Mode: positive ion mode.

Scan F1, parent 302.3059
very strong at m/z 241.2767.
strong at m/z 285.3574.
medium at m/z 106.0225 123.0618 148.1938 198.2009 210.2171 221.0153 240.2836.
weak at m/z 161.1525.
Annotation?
The ion is C18H40NO2+. Confidence 0.95. RT 463 s.
Structure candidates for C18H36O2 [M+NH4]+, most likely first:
- stearic acid, CCCCCCCCCCCCCCCCCC(=O)O 0.07
- something else 0.93

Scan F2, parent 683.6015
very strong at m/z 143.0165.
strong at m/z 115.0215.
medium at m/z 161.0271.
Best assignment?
Best ion formula, uncertain: C42H83O4S+. Confidence 0.76. RT 1632 s.
Peaks:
- 115.0215: C5H7OS+
- 143.0165: C6H7O2S+
- 161.0271: C6H9O3S+

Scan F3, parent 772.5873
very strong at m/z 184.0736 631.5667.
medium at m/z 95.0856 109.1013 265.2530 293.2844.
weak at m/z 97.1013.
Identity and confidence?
The ion is C43H83NO8P+. Likely class: Glycerophospholipids. Confidence 1.00. RT 1347 s.
Peaks:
- 95.0856: C7H11+
- 97.1013: C7H13+
- 109.1013: C8H13+
- 184.0736: C5H15NO4P+
- 265.2530: C18H33O+
- 293.2844: C20H37O+
- 631.5667: C41H75O4+ (loss of C2H8NO4P)

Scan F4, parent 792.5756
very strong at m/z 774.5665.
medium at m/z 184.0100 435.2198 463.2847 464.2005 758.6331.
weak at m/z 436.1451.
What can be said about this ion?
The ion is C42H83NO10P+. Confidence 0.93. RT 850 s.
Peaks:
- 774.5665: C42H81NO9P+ (loss of H2O)

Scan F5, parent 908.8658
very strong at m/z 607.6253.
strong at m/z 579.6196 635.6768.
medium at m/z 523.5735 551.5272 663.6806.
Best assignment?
The ion is C57H114NO6+. Confidence 0.99. RT 1777 s.

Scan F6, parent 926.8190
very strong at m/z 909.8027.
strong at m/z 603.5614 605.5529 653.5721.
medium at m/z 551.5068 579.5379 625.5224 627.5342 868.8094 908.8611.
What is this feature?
Level 3: TG 56:5 | C59H104O6 | [M+NH4]+. RT 1686 s.
Peaks:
- 551.5068: C38H65NO+•
- 579.5379: C40H69NO+•
- 605.5529: C39H73O4+
- 627.5342: C41H71O4+
- 653.5721: C40H77O6+

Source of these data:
Organism or sample type: Homo sapiens
Acquired on: LTQ Orbitrap Velos
Time: 48 h
Strain: HEK293T
Treatment: viral protein orf7b plasmid
Material: cells
Title: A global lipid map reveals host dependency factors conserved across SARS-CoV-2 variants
